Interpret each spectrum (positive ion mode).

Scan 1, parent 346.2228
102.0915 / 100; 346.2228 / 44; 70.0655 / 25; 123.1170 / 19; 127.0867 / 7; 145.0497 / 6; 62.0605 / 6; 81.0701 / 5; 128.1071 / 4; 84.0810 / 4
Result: Ion C17H32NO6+, likely [M+H]+ of C17H31NO6; structure open. Confidence 0.97. Elutes at 1.1 min.
Chance of each structure for C17H31NO6 [M+H]+: 0.16 CC1(C)CC(OC(=O)CCC(=O)OCCO)CC(C)(C)N1CCO (in silico); 0.05 CC1(C)CC(OCCOC(=O)CCC(=O)O)CC(C)(C)N1CCO (in silico); 0.79 not listed
Annotated peaks: 62.0605: C2H8NO+; 70.0655: C4H8N+; 81.0701: C6H9+; 84.0810: C5H10N+; 102.0915: C5H12NO+; 123.1170: C9H15+; 128.1071: C7H14NO+; 145.0497: C6H9O4+; 346.2228: C17H32NO6+ precursor

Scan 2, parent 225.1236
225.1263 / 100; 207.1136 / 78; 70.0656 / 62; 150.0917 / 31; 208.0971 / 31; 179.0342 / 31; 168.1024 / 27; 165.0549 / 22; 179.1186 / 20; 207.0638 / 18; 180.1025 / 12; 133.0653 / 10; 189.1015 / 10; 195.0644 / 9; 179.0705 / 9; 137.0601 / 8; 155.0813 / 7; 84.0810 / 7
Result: No confident match or formula. Elutes at 1.1 min.

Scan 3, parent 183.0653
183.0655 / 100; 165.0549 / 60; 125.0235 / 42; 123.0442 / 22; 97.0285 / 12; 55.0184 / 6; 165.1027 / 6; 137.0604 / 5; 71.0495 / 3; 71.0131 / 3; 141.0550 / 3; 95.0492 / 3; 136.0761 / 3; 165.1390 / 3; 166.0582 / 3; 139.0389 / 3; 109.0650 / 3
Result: Ion C9H11O4+, likely [M+H]+ of C9H10O4; structure open. Confidence 0.96. Elutes at 1.2 min.
Annotated peaks: 55.0184: C3H3O+ loss of C6H8O3; 71.0131: C3H3O2+ loss of C6H8O2; 71.0495: C4H7O+ loss of C5H4O3; 95.0492: C6H7O+ loss of C3H4O3; 97.0285: C5H5O2+ loss of C4H6O2; 109.0650: C7H9O+ loss of C2H2O3; 123.0442: C7H7O2+ loss of C2H4O2; 125.0235: C6H5O3+ loss of C3H6O; 137.0604: C8H9O2+ loss of CH2O2; 139.0389: C7H7O3+ loss of C2H4O; 141.0550: C7H9O3+ loss of C2H2O; 165.0549: C9H9O3+ loss of H2O; 183.0655: C9H11O4+ precursor

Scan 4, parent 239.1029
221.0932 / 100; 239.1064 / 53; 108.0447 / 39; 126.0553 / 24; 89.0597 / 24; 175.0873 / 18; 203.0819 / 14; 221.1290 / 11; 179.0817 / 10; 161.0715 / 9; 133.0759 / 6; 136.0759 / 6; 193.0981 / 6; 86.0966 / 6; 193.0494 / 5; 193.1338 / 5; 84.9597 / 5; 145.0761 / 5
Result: Unassigned. Elutes at 1.2 min.

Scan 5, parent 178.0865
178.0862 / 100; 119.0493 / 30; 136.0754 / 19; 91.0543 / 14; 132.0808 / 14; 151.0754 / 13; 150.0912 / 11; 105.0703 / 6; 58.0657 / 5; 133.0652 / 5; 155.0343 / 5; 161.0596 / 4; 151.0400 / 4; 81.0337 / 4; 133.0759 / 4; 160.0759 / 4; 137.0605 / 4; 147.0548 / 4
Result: The ion is C10H12NO2+. Confidence 1.00. Elutes at 1.2 min.
Chance of each structure for C10H13NO3 [M+H-H2O]+: 0.30 N-Acetyldopamine, CC(=O)NCCc1ccc(O)c(O)c1; 0.05 Tyrosine methyl ester, COC(=O)C(N)Cc1ccc(O)cc1; 0.65 not listed
Annotated peaks: 58.0657: C3H8N+ loss of C7H4O2; 81.0337: C5H5O+ loss of C5H7NO; 91.0543: C7H7+ loss of C3H5NO2; 105.0703: C8H9+ loss of C2H3NO2; 119.0493: C8H7O+ loss of C2H5NO; 132.0808: C9H10N+ loss of CH2O2; 133.0652: C9H9O+ loss of CH3NO; 136.0754: C8H10NO+ loss of C2H2O; 137.0605: C8H9O2+ loss of C2H3N; 150.0912: C9H12NO+ loss of CO; 151.0754: C9H11O2+ loss of HCN; 160.0759: C10H10NO+ loss of H2O; 161.0596: C10H9O2+ loss of NH3; 178.0862: C10H12NO2+ precursor

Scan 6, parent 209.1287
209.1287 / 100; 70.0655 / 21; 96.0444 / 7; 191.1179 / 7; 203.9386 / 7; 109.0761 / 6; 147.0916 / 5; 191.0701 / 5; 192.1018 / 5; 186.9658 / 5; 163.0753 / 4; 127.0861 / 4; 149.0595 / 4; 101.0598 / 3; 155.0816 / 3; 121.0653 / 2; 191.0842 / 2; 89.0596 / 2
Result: The ion is C11H17N2O2+. Confidence 0.94. Elutes at 1.2 min.
Annotated peaks: 70.0655: C4H8N+ loss of C7H9NO2; 96.0444: C5H6NO+ loss of C6H11NO; 101.0598: C5H9O2+ loss of C6H8N2; 109.0761: C6H9N2+ loss of C5H8O2; 121.0653: C8H9O+ loss of C3H8N2O; 127.0861: C6H11N2O+ loss of C5H6O; 147.0916: C9H11N2+ loss of C2H6O2; 149.0595: C9H9O2+ loss of C2H8N2; 155.0816: C7H11N2O2+ loss of C4H6; 163.0753: C10H11O2+ loss of CH6N2; 191.1179: C11H15N2O+ loss of H2O; 192.1018: C11H14NO2+ loss of NH3; 209.1287: C11H17N2O2+ precursor

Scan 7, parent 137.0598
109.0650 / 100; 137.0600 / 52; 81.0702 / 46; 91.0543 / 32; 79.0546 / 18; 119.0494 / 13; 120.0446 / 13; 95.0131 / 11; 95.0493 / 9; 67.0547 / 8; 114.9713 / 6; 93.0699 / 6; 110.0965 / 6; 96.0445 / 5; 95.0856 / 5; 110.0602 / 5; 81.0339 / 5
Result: The ion is C8H9O2+. Confidence 1.00. Elutes at 1.2 min.
Annotated peaks: 67.0547: C5H7+ loss of C3H2O2; 79.0546: C6H7+ loss of C2H2O2; 81.0339: C5H5O+ loss of C3H4O; 81.0702: C6H9+ loss of C2O2; 91.0543: C7H7+ loss of CH2O2; 93.0699: C7H9+ loss of CO2; 95.0131: C5H3O2+ loss of C3H6; 95.0493: C6H7O+ loss of C2H2O; 109.0650: C7H9O+ loss of CO; 119.0494: C8H7O+ loss of H2O; 137.0600: C8H9O2+ precursor

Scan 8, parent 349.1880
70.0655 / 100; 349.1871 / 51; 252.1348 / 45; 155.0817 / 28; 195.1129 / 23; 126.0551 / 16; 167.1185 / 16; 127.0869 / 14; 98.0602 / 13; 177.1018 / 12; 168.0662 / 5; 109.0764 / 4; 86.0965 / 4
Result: Ion C17H25N4O4+, likely [M+H]+ of C17H24N4O4; structure open. Confidence 0.95. Elutes at 1.2 min.
Chance of each structure: 0.14 O=C1NCC(=O)N2CCCC2C(=O)N2CCCC2C(=O)N2CCCC12 as [M+H]+ (in silico); 0.04 O=C(O)C1CCCN1C(=O)CNC(=O)C1CCCN1C(=O)C1CCCN1 as [M+H-H2O]+ (in silico); 0.82 not listed
Annotated peaks: 70.0655: C4H8N+; 86.0965: C5H12N+; 98.0602: C5H8NO+; 109.0764: C6H9N2+; 126.0551: C6H8NO2+; 127.0869: C6H11N2O+; 155.0817: C7H11N2O2+ loss of C10H14N2O2; 167.1185: C9H15N2O+ loss of C8H10N2O3; 168.0662: C8H10NO3+ loss of C9H15N3O; 177.1018: C10H13N2O+ loss of C7H12N2O3; 195.1129: C10H15N2O2+ loss of C7H10N2O2; 252.1348: C12H18N3O3+ loss of C5H7NO; 349.1871: C17H25N4O4+ precursor

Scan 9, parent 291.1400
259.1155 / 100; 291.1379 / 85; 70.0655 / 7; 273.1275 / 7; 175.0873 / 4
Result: Unassigned. Elutes at 1.3 min.

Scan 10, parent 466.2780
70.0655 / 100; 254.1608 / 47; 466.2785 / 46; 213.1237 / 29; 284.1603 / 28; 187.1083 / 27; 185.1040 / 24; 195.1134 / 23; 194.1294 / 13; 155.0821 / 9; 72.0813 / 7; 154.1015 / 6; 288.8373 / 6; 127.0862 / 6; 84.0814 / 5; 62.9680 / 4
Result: Ion C21H36N7O5+, likely [M+H]+ of C21H35N7O5; structure open. Class: Polypeptides. Confidence 0.94. Elutes at 1.3 min.
Chance of each structure for C21H35N7O5 [M+H]+: 0.19 N=C(N)NCCCC(NC(=O)C1CCCN1)C(=O)N1CCCC1C(=O)N1CCCC1C(=O)O (in silico); 0.03 N=C(N)NCCCC(N)C(=O)N1CCCC1C(=O)N1CCCC1C(=O)N1CCCC1C(=O)O (in silico); 0.78 not listed
Annotated peaks: 70.0655: C4H8N+; 72.0813: C4H10N+; 84.0814: C5H10N+; 127.0862: C6H11N2O+; 155.0821: C7H11N2O2+; 185.1040: C7H13N4O2+; 187.1083: C8H15N2O3+; 194.1294: C10H16N3O+; 195.1134: C10H15N2O2+; 213.1237: C10H17N2O3+; 254.1608: C11H20N5O2+; 284.1603: C13H22N3O4+ loss of C8H14N4O; 466.2785: C21H36N7O5+ precursor

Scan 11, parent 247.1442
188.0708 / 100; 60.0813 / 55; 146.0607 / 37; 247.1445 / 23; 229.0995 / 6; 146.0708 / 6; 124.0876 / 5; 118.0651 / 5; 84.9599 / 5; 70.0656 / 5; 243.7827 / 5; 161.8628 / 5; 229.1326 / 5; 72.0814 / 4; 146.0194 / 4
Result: The ion is C14H19N2O2+. Class: Carboxylic acids and derivatives. Confidence 1.00. Elutes at 1.3 min.
Annotated peaks: 60.0813: C3H10N+ loss of C11H9NO2; 70.0656: C4H8N+ loss of C10H11NO2; 72.0814: C4H10N+ loss of C10H9NO2; 118.0651: C8H8N+ loss of C6H11NO2; 146.0607: C9H8NO+ loss of C5H11NO; 188.0708: C11H10NO2+ loss of C3H9N; 247.1445: C14H19N2O2+ precursor

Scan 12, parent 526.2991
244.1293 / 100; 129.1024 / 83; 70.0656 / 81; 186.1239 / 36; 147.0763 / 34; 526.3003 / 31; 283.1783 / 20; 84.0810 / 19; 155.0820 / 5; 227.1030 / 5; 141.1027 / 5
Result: Ion C23H40N7O7+, likely [M+H]+ of C23H39N7O7; structure open. Class: Polypeptides. Confidence 1.00. Elutes at 1.3 min.
Chance of each structure for C23H39N7O7 [M+H]+: 0.17 NCCCCC(NC(=O)CNC(=O)C1CCCN1)C(=O)N1CCCC1C(=O)NC(CCC(N)=O)C(=O)O (in silico); 0.03 NCCCCC(NC(=O)C1CCCN1C(=O)CN)C(=O)N1CCCC1C(=O)NC(CCC(N)=O)C(=O)O (in silico); 0.80 not listed
Annotated peaks: 70.0656: C4H8N+; 84.0810: C5H10N+; 129.1024: C6H13N2O+; 141.1027: C7H13N2O+; 147.0763: C5H11N2O3+; 155.0820: C7H11N2O2+; 186.1239: C8H16N3O2+; 227.1030: C10H15N2O4+; 244.1293: C10H18N3O4+; 283.1783: C15H25NO4+•; 526.3003: C23H40N7O7+ precursor

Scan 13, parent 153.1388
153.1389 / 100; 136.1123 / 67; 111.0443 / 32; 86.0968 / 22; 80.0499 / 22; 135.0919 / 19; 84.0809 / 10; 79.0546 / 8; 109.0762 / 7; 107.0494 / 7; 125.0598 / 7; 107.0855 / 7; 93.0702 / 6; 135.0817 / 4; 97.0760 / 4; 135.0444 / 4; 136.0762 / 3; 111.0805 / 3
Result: The ion is C9H17N2+. Confidence 1.00. Elutes at 1.3 min.
Annotated peaks: 79.0546: C6H7+ loss of C3H10N2; 80.0499: C5H6N+ loss of C4H11N; 84.0809: C5H10N+ loss of C4H7N; 86.0968: C5H12N+ loss of C4H5N; 93.0702: C7H9+ loss of C2H8N2; 97.0760: C5H9N2+ loss of C4H8; 107.0855: C8H11+ loss of CH6N2; 109.0762: C6H9N2+ loss of C3H8; 136.1123: C9H14N+ loss of NH3; 153.1389: C9H17N2+ precursor

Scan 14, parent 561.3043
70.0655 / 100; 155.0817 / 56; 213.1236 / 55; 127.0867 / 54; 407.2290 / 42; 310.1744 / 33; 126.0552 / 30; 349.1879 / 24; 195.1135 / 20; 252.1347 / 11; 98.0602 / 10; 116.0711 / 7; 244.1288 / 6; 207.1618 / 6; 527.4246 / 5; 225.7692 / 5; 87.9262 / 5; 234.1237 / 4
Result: Ion C27H41N6O7+, likely [M+H]+ of C27H40N6O7; structure open. Class: Polypeptides. Confidence 0.99. Elutes at 1.4 min.
Chance of each structure for C27H40N6O7 [M+H]+: 0.30 NCC(=O)N1CCCC1C(=O)N1CCCC1C(=O)N1CCCC1C(=O)N1CCCC1C(=O)N1CCCC1C(=O)O; 0.03 O=C(NCC(=O)N1CCCC1C(=O)N1CCCC1C(=O)N1CCCC1C(=O)N1CCCC1C(=O)O)C1CCCN1 (in silico); 0.67 not listed
Annotated peaks: 70.0655: C4H8N+; 98.0602: C5H8NO+; 116.0711: C5H10NO2+; 126.0552: C6H8NO2+; 127.0867: C6H11N2O+; 155.0817: C7H11N2O2+; 195.1135: C10H15N2O2+; 213.1236: C10H17N2O3+; 234.1237: C12H16N3O2+; 244.1288: C10H18N3O4+; 252.1347: C12H18N3O3+; 349.1879: C17H25N4O4+; 407.2290: C20H31N4O5+ loss of C7H10N2O2

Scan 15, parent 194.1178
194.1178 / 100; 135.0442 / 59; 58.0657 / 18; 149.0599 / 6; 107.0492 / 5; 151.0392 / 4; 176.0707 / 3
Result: The ion is C11H16NO2+. Confidence 1.00. Elutes at 1.4 min.
Annotated peaks: 58.0657: C3H8N+ loss of C8H8O2; 107.0492: C7H7O+ loss of C4H9NO; 135.0442: C8H7O2+ loss of C3H9N; 149.0599: C9H9O2+ loss of C2H7N; 194.1178: C11H16NO2+ precursor

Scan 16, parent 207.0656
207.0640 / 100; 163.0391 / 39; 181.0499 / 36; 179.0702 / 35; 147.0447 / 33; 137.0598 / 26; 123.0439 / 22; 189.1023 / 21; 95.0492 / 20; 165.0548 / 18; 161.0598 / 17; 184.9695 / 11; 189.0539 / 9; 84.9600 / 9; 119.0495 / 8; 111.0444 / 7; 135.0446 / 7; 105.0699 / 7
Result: Unknown. Elutes at 1.4 min.

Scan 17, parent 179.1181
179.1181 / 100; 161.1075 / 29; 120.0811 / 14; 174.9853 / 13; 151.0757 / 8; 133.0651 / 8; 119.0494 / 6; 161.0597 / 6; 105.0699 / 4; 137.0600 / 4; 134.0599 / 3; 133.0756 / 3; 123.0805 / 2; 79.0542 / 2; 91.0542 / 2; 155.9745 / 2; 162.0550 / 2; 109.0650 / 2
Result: The ion is C10H15N2O+. Confidence 1.00. Elutes at 1.5 min.
Annotated peaks: 79.0542: C6H7+ loss of C4H8N2O; 91.0542: C7H7+ loss of C3H8N2O; 105.0699: C8H9+ loss of C2H6N2O; 109.0650: C7H9O+ loss of C3H6N2; 119.0494: C8H7O+ loss of C2H8N2; 120.0811: C8H10N+ loss of C2H5NO; 123.0805: C8H11O+ loss of C2H4N2; 133.0651: C9H9O+ loss of CH6N2; 133.0756: C8H9N2+ loss of C2H6O; 134.0599: C8H8NO+ loss of C2H7N; 161.1075: C10H13N2+ loss of H2O; 179.1181: C10H15N2O+ precursor

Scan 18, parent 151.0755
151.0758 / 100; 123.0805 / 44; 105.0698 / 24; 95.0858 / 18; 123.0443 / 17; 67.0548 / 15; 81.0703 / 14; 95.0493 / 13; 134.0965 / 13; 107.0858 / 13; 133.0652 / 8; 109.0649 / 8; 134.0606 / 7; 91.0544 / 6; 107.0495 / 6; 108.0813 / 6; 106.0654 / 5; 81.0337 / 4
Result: The ion is C9H11O2+. Confidence 1.00. Elutes at 1.5 min.
Annotated peaks: 67.0548: C5H7+ loss of C4H4O2; 81.0337: C5H5O+ loss of C4H6O; 81.0703: C6H9+ loss of C3H2O2; 91.0544: C7H7+ loss of C2H4O2; 95.0493: C6H7O+ loss of C3H4O; 95.0858: C7H11+ loss of C2O2; 105.0698: C8H9+ loss of CH2O2; 107.0495: C7H7O+ loss of C2H4O; 107.0858: C8H11+ loss of CO2; 109.0649: C7H9O+ loss of C2H2O; 123.0443: C7H7O2+ loss of C2H4; 123.0805: C8H11O+ loss of CO; 133.0652: C9H9O+ loss of H2O; 151.0758: C9H11O2+ precursor

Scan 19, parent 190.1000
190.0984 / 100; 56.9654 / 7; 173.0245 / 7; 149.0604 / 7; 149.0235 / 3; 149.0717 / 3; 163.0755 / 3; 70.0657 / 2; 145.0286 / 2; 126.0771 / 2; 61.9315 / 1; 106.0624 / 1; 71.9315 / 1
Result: Unassigned. Elutes at 1.6 min.

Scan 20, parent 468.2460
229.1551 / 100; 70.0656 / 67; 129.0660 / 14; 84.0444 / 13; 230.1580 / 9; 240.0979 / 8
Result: The ion is C21H34N5O7+. Confidence 0.99. Elutes at 1.6 min.
Annotated peaks: 70.0656: C4H8N+; 84.0444: C4H6NO+; 129.0660: C5H9N2O2+; 229.1551: C11H21N2O3+; 240.0979: C10H14N3O4+

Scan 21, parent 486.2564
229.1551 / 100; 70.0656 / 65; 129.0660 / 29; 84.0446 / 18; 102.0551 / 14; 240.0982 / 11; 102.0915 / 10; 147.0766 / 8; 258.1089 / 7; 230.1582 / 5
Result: The ion is C21H36N5O8+. Confidence 1.00. Elutes at 1.6 min.
Annotated peaks: 70.0656: C4H8N+; 84.0446: C4H6NO+; 102.0551: C4H8NO2+; 102.0915: C5H12NO+; 129.0660: C5H9N2O2+; 147.0766: C5H11N2O3+; 229.1551: C11H21N2O3+; 240.0982: C10H14N3O4+; 258.1089: C10H16N3O5+

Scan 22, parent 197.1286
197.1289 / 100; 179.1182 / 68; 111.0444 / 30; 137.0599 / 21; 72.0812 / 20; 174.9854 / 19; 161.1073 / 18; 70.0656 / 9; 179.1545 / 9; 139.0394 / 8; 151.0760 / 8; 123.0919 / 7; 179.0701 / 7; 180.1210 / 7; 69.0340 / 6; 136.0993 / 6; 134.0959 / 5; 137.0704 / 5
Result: The ion is C10H17N2O2+. Confidence 0.97. Elutes at 1.7 min.
Annotated peaks: 69.0340: C4H5O+ loss of C6H12N2O; 70.0656: C4H8N+ loss of C6H9NO2; 72.0812: C4H10N+ loss of C6H7NO2; 111.0444: C6H7O2+ loss of C4H10N2; 123.0919: C7H11N2+ loss of C3H6O2; 134.0959: C9H12N+ loss of CH5NO2; 137.0599: C8H9O2+ loss of C2H8N2; 137.0704: C7H9N2O+ loss of C3H8O; 151.0760: C9H11O2+ loss of CH6N2; 161.1073: C10H13N2+ loss of 2 H2O; 179.1182: C10H15N2O+ loss of H2O; 197.1289: C10H17N2O2+ precursor

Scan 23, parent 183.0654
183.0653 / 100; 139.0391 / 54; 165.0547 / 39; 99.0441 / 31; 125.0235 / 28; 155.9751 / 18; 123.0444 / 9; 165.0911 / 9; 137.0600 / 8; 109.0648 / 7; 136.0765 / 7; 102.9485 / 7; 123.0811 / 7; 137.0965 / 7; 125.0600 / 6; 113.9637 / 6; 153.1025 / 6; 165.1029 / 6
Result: Ion C9H11O4+, likely [M+H]+ of C9H10O4; structure open. Confidence 0.92. Elutes at 1.7 min.
Annotated peaks: 99.0441: C5H7O2+ loss of C4H4O2; 109.0648: C7H9O+ loss of C2H2O3; 123.0444: C7H7O2+ loss of C2H4O2; 125.0235: C6H5O3+ loss of C3H6O; 125.0600: C7H9O2+ loss of C2H2O2; 137.0600: C8H9O2+ loss of CH2O2; 139.0391: C7H7O3+ loss of C2H4O; 165.0547: C9H9O3+ loss of H2O; 183.0653: C9H11O4+ precursor

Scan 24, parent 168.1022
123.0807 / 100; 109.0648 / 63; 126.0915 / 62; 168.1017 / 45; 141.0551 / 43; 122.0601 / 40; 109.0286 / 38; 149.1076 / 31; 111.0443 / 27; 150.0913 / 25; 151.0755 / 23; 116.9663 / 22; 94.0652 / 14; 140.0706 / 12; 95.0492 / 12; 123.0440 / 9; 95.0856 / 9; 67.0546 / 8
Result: Ion C9H14NO2+, likely [M+H]+ of C9H13NO2; structure open. Confidence 0.85. Elutes at 1.7 min.
Chance of each structure for C9H13NO2 [M+H]+: 0.17 pyrithyldione, CCC1(CC)C(=O)C=CN=C1O; 0.03 Azaspirodecanedione, O=C1CC2(CCCC2)CC(=O)N1; 0.80 not listed
Annotated peaks: 67.0546: C5H7+ loss of C4H7NO2; 94.0652: C6H8N+ loss of C3H6O2; 95.0492: C6H7O+ loss of C3H7NO; 95.0856: C7H11+ loss of C2H3NO2; 109.0286: C6H5O2+ loss of C3H9N; 109.0648: C7H9O+ loss of C2H5NO; 111.0443: C6H7O2+ loss of C3H7N; 122.0601: C7H8NO+ loss of C2H6O; 123.0440: C7H7O2+ loss of C2H7N; 123.0807: C8H11O+ loss of CH3NO; 126.0915: C7H12NO+ loss of C2H2O; 140.0706: C7H10NO2+ loss of C2H4; 150.0913: C9H12NO+ loss of H2O; 151.0755: C9H11O2+ loss of NH3; 168.1017: C9H14NO2+ precursor

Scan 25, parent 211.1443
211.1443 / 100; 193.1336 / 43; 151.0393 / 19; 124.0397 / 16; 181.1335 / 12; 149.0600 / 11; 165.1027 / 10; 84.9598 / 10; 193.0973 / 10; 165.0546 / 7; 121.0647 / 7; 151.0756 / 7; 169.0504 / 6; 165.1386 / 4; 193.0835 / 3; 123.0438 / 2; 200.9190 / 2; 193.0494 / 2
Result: The ion is C11H19N2O2+. Confidence 0.98. Elutes at 1.7 min.
Annotated peaks: 121.0647: C8H9O+ loss of C3H10N2O; 123.0438: C7H7O2+ loss of C4H12N2; 124.0397: C6H6NO2+ loss of C5H13N; 151.0756: C9H11O2+ loss of C2H8N2; 165.1027: C9H13N2O+ loss of C2H6O; 165.1386: C10H17N2+ loss of CH2O2; 181.1335: C10H17N2O+ loss of CH2O; 193.1336: C11H17N2O+ loss of H2O; 211.1443: C11H19N2O2+ precursor

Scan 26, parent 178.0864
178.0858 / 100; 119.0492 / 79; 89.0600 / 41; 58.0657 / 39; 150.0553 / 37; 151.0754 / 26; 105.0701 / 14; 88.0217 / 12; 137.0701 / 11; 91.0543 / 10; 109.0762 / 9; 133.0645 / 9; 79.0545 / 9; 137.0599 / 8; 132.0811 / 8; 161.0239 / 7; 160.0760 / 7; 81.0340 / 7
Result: The ion is C10H12NO2+. Class: Phenols. Confidence 1.00. Elutes at 1.8 min.
Annotated peaks: 58.0657: C3H8N+ loss of C7H4O2; 79.0545: C6H7+ loss of C4H5NO2; 81.0340: C5H5O+ loss of C5H7NO; 91.0543: C7H7+ loss of C3H5NO2; 105.0701: C8H9+ loss of C2H3NO2; 119.0492: C8H7O+ loss of C2H5NO; 132.0811: C9H10N+ loss of CH2O2; 133.0645: C9H9O+ loss of CH3NO; 137.0599: C8H9O2+ loss of C2H3N; 150.0553: C8H8NO2+ loss of C2H4; 151.0754: C9H11O2+ loss of HCN; 160.0760: C10H10NO+ loss of H2O; 178.0858: C10H12NO2+ precursor

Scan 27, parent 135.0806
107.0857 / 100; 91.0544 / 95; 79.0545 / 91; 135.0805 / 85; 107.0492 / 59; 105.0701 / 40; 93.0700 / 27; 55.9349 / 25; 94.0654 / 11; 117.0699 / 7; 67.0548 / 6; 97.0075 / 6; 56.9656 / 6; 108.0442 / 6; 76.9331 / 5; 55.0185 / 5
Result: The ion is C9H11O+. May be an in-source fragment. Confidence 1.00. Elutes at 1.8 min.
Annotated peaks: 55.0185: C3H3O+ loss of C6H8; 67.0548: C5H7+ loss of C4H4O; 79.0545: C6H7+ loss of C3H4O; 91.0544: C7H7+ loss of C2H4O; 93.0700: C7H9+ loss of C2H2O; 105.0701: C8H9+ loss of CH2O; 107.0492: C7H7O+ loss of C2H4; 107.0857: C8H11+ loss of CO; 117.0699: C9H9+ loss of H2O; 135.0805: C9H11O+ precursor

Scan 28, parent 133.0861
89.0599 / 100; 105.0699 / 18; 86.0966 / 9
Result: The ion is C6H13O3+. May be an in-source fragment. Confidence 0.98. Elutes at 1.8 min.
Annotated peaks: 89.0599: C4H9O2+ loss of C2H4O

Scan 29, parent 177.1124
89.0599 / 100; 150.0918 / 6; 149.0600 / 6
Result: The ion is C8H17O4+. Confidence 1.00. Elutes at 1.8 min.
Annotated peaks: 89.0599: C4H9O2+ loss of C4H8O2

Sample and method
Organism or sample type: Homo sapiens
Mass spectrometer: Q Exactive
Sample metadata: extract: 80% methanol; material: saliva; time: waking
Project: SEED - Saliva Dataset
Repository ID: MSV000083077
